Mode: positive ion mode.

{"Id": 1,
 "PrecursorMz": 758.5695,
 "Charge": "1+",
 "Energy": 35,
 "peakList": {"86.0969": [8, "C5H12N+"],"124.9998": [4, "C2H6O4P+"],"184.0732": [100, "C5H15NO4P+"]}}
-> Fragments are those of a phosphatidylcholine. Mass fits PC 34:2, C42H80NO8P, as [M+H]+. Retention 83 s.

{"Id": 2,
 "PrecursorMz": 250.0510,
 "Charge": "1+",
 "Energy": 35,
 "peakList": {"58.0659": [66, "C3H8N+"],"59.0206": 5,"103.0515": 5,"104.9816": 5,"140.1433": 51,"141.8384": 5,"160.9667": [100, "C3H6KO3S+"],"166.0863": 11,"180.1029": 6,"250.0508": [73, "precursor"]}}
-> Ion formula C7H17KNO4S+; adduct and structure open. This ion alone may not settle the call. Retention 54 s.

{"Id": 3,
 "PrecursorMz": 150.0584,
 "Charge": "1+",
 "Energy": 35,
 "peakList": {"56.0503": [20, "C3H6N+"],"61.0114": [10, "C2H5S+"],"68.1000": 4,"85.0685": 4,"102.0555": [22, "C4H8NO2+"],"104.0532": [100, "C4H10NS+"],"132.0658": 8,"132.1024": 9,"133.0318": [64, "C5H9O2S+"],"150.0568": [16, "precursor"]}}
-> Methionine, C5H11NO2S, [M+H]+, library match (level 2). SMILES CSCCC(N)C(=O)O. Compound class: Organic acids and derivatives > Carboxylic acids and derivatives. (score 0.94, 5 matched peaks). Retention 34 s.

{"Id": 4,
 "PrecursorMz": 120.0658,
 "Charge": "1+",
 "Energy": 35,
 "peakList": {"56.0503": [13, "C3H6N+"],"74.0606": [100, "C3H8NO+"],"84.0448": 4,"102.0553": [37, "C4H8NO2+"],"120.0655": [14, "precursor"]}}
-> C4H10NO3+; most likely C4H9NO3 as [M+H]+. No structure assigned. Class: Carboxylic acids and derivatives. Retention 27 s.
Chance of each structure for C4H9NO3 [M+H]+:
- threonine, CC(O)C(N)C(=O)O: 0.32
- other: 0.68

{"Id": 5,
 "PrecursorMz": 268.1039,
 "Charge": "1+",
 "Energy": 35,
 "peakList": {"112.0765": 3,"136.0617": [100, "C5H6N5+"],"213.8976": 3}}
-> Tentative composition C10H14N5O4+. Retention 82 s.

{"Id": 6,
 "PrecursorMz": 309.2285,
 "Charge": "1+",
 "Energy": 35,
 "peakList": {"209.1284": [12, "C11H17N2O2+"],"218.1287": 6,"292.2016": [100, "C16H26N3O2+"]}}
-> C16H29N4O2+; most likely C16H25N3O2 as [M+NH4]+. No structure assigned. Class: Organonitrogen compounds. This ion alone may not settle the call. Retention 102 s.

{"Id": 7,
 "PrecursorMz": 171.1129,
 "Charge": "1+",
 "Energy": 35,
 "peakList": {"72.0450": [4, "C3H6NO+"],"83.0860": [2, "C6H11+"],"84.0449": 1,"89.0714": [7, "C3H9N2O+"],"108.0810": [2, "C7H10N+"],"114.0915": [6, "C6H12NO+"],"125.1073": [37, "C7H13N2+"],"126.0913": [7, "C7H12NO+"],"130.0496": 1,"142.0862": [6, "C7H12NO2+"],"143.1178": [3, "C7H15N2O+"],"153.1021": [4, "C8H13N2O+"],"154.0860": [6, "C8H12NO2+"],"171.1126": [100, "precursor"]}}
-> Ion formula C8H15N2O2+; adduct and structure open. Retention 44 s.

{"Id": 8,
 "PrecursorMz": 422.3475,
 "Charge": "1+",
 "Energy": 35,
 "peakList": {"57.0342": [15, "C3H5O+"],"57.0706": [14, "C4H9+"],"67.0548": [4, "C5H7+"],"69.0705": [7, "C5H9+"],"71.0862": [29, "C5H11+"],"75.0447": [32, "C3H7O2+"],"81.0704": [15, "C6H9+"],"83.0860": [14, "C6H11+"],"85.1017": [22, "C6H13+"],"87.0447": 3,"95.0859": [27, "C7H11+"],"97.1015": [8, "C7H13+"],"109.1014": [19, "C8H13+"],"111.1169": 3,"123.1169": [11, "C9H15+"],"130.0860": 6,"131.0702": [14, "C6H11O3+"],"137.1321": [4, "C10H17+"],"239.2367": 12,"257.2471": [8, "C16H33O2+"],"313.2733": [100, "C19H37O3+"],"377.2624": 4}}
-> Ion formula C22H48NO6+; adduct and structure open. Class: Glycerolipids. Retention 97 s.

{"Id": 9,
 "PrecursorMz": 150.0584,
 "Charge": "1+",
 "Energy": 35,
 "peakList": {"56.0503": [28, "C3H6N+"],"61.0114": [16, "C2H5S+"],"89.9895": 7,"102.0554": [13, "C4H8NO2+"],"104.0532": [100, "C4H10NS+"],"132.0659": 8,"132.1013": 7,"133.0316": [67, "C5H9O2S+"],"150.0569": [15, "precursor"]}}
-> Neutral formula C5H11NO2S ([M+H]+); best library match Methionine, SMILES OC(=O)C(N)CCSC. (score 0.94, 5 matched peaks). Retention 8 s.

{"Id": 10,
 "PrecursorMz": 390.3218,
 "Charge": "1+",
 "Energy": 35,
 "peakList": {"57.0706": [21, "C4H9+"],"67.0548": [21, "C5H7+"],"69.0705": [48, "C5H9+"],"71.0862": [57, "C5H11+"],"81.0704": [70, "C6H9+"],"83.0860": [70, "C6H11+"],"85.1017": [26, "C6H13+"],"95.0859": [100, "C7H11+"],"97.1015": [77, "C7H13+"],"99.0808": [38, "C6H11O+"],"109.1014": [72, "C8H13+"],"111.1171": [37, "C8H15+"],"123.1168": [50, "C9H15+"],"133.1010": [22, "C10H13+"],"137.1324": [36, "C10H17+"],"141.1273": [37, "C9H17O+"],"147.1166": [26, "C11H15+"],"149.1324": [26, "C11H17+"],"155.1429": [96, "C10H19O+"],"161.1323": [24, "C12H17+"],"163.1481": [24, "C12H19+"],"175.1482": [20, "C13H19+"],"235.2422": 28,"245.2265": [45, "C18H29+"],"253.2524": [41, "C17H33O+"],"263.2369": [38, "C18H31O+"],"299.2574": [26, "C18H35O3+"],"355.2838": [49, "C21H39O4+"]}}
-> Ion formula C21H44NO5+; adduct and structure open. Retention 99 s.

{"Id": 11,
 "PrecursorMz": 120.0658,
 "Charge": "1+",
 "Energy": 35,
 "peakList": {"56.0502": [13, "C3H6N+"],"74.0607": [100, "C3H8NO+"],"84.0449": [5, "C4H6NO+"],"102.0553": [41, "C4H8NO2+"],"120.0656": [12, "precursor"]}}
-> C4H10NO3+; most likely C4H9NO3 as [M+H]+. No structure assigned. Class: Carboxylic acids and derivatives. Retention 2 s.

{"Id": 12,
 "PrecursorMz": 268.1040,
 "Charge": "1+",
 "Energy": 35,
 "peakList": {"122.0720": 3,"136.0617": [100, "C5H6N5+"],"268.1042": [6, "precursor"]}}
-> Ion formula C10H14N5O4+; adduct and structure open. Retention 60 s.
Chance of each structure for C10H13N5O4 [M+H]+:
- Adenosine, Nc1ncnc2c1ncn2C1OC(CO)C(O)C1O: 0.32
- 2-(hydroxymethyl)-5-(2-imino-1H-purin-9-yl)oxolane-3,4-diol, N=c1nc2c(c[nH]1)ncn2C1OC(CO)C(O)C1O: 0.06
- 2-(6-aminopurin-9-yl)-5-methoxyoxolane-3,4-diol, COC1OC(n2cnc3c(N)ncnc32)C(O)C1O: 0.06
- other: 0.56

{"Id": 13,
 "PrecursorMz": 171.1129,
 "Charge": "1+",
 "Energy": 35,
 "peakList": {"72.0450": [4, "C3H6NO+"],"83.0862": [2, "C6H11+"],"84.0450": [2, "C4H6NO+"],"89.0714": [8, "C3H9N2O+"],"108.0810": [2, "C7H10N+"],"114.0915": [6, "C6H12NO+"],"125.1074": [37, "C7H13N2+"],"126.0914": [7, "C7H12NO+"],"130.0498": 2,"142.0863": [5, "C7H12NO2+"],"143.1179": [2, "C7H15N2O+"],"153.1021": [4, "C8H13N2O+"],"154.0861": [6, "C8H12NO2+"],"171.1126": [100, "precursor"]}}
-> Ion formula C8H15N2O2+; adduct and structure open. Retention 18 s.

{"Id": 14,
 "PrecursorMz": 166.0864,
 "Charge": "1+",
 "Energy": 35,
 "peakList": {"120.0327": 3,"120.0809": [100, "C8H10N+ phenylalanine immonium"],"131.0490": 4,"149.0598": 3,"166.0856": [11, "precursor"]}}
-> C9H11NO2, seen as [M+H]+; assigned to Phenylalanine, NC(Cc1ccccc1)C(=O)O. Class: Carboxylic acids and derivatives. Retention 37 s.
Chance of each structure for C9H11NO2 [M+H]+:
- Phenylalanine, NC(Cc1ccccc1)C(=O)O: 0.93
- other: 0.07

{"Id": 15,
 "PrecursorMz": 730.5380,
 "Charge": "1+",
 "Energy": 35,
 "peakList": {"86.0969": [8, "C5H12N+"],"124.9998": [5, "C2H6O4P+"],"184.0732": [100, "C5H15NO4P+"]}}
-> Level 3: PC 32:2 | C40H76NO8P | [M+H]+. Retention 91 s.

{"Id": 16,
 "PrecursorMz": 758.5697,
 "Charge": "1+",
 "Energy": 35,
 "peakList": {"86.0969": [8, "C5H12N+"],"124.9998": 4,"184.0732": [100, "C5H15NO4P+"]}}
-> [M+H]+ of PC 34:2, C42H80NO8P (rule-based lipid annotation). Retention 105 s.

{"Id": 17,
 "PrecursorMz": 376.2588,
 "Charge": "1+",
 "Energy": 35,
 "peakList": {"57.0704": [4, "C4H9+"],"209.1283": [10, "C11H17N2O2+"],"210.1122": [1, "C11H16NO3+"],"218.1287": [2, "C12H16N3O+"],"219.1130": [1, "C12H15N2O2+"],"275.1749": [4, "C16H23N2O2+"],"292.2015": [13, "C16H26N3O2+"],"293.1855": [17, "C16H25N2O3+"],"302.1859": [31, "C17H24N3O2+"],"358.2486": [3, "C21H32N3O2+"],"376.2589": [100, "precursor"]}}
-> Ion formula C21H34N3O3+; adduct and structure open. Retention 91 s.

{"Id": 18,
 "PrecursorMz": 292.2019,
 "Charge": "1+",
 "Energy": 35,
 "peakList": {"57.0704": [5, "C4H9+"],"125.0711": [5, "C6H9N2O+"],"126.0550": [6, "C6H8NO2+"],"191.1178": 2,"208.1444": [7, "C11H18N3O+"],"209.1284": [41, "C11H17N2O2+"],"218.1287": [25, "C12H16N3O+"],"219.1120": 1,"274.1909": [5, "C16H24N3O+"],"292.2015": [100, "precursor"]}}
-> Ion formula C16H26N3O2+; adduct and structure open. Class: Organonitrogen compounds. Retention 102 s.

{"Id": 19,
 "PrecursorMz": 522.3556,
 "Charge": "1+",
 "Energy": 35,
 "peakList": {"86.0969": [9, "C5H12N+"],"104.1073": [12, "C5H14NO+"],"124.9998": [4, "C2H6O4P+"],"184.0732": [100, "C5H15NO4P+"]}}
-> Level 3: LPC 18:1 | C26H52NO7P | [M+H]+. The chain is known only by its carbons and double bonds. Retention 99 s.

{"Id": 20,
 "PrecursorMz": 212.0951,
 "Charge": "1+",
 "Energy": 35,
 "peakList": {"58.0660": [1, "C3H8N+"],"72.0814": [2, "C4H10N+"],"90.0918": [7, "C4H12NO+"],"123.0112": [5, "C3H7O3S+"],"168.0688": [3, "C5H14NO3S+"],"212.0949": [100, "precursor"]}}
-> Ion formula C7H18NO4S+; adduct and structure open. Class: Organic sulfonic acids and derivatives. Retention 66 s.

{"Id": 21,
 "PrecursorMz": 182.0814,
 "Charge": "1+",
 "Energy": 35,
 "peakList": {"123.0444": [25, "C7H7O2+"],"136.0756": [100, "C8H10NO+ tyrosine immonium"],"147.0443": [12, "C9H7O2+"],"165.0550": [34, "C9H9O3+"]}}
-> C9H11NO3, seen as [M+H]+; assigned to Tyrosine, NC(Cc1ccc(O)cc1)C(=O)O. Class: Carboxylic acids and derivatives. Retention 41 s.
Chance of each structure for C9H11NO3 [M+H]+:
- Tyrosine, NC(Cc1ccc(O)cc1)C(=O)O: 0.94
- other: 0.06

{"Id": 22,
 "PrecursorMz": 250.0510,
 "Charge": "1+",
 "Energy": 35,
 "peakList": {"58.0659": [71, "C3H8N+"],"84.0811": [5, "C5H10N+"],"140.1432": 38,"141.1475": 9,"160.9668": [100, "C3H6KO3S+"],"166.0865": 6,"250.0508": [73, "precursor"]}}
-> Ion formula C7H17KNO4S+; adduct and structure open. This ion alone may not settle the call. Retention 21 s.

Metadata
Source: Saccharomyces cerevisiae
Acquired on: Thermo Q Exactive Orbitrap
Preparation in this study: Cells washed with ammonium acetate, extracted in 80% methanol at -80C, dried and reconstituted in 50% acetonitrile; HILIC (ZIC-pHILIC, pH 9.7) on Vanquish UHPLC with Q Exactive, polarity switching, full scan 70-1000.
Genotype: histone H3 H113N mutant
Medium: yeast Synthetic Complete Medium
Extract: 80% methanol
Material: yeast cells
Data set: A pathogenic role for histone H3 copper reductase activity in a yeast model of Friedreich’s Ataxia
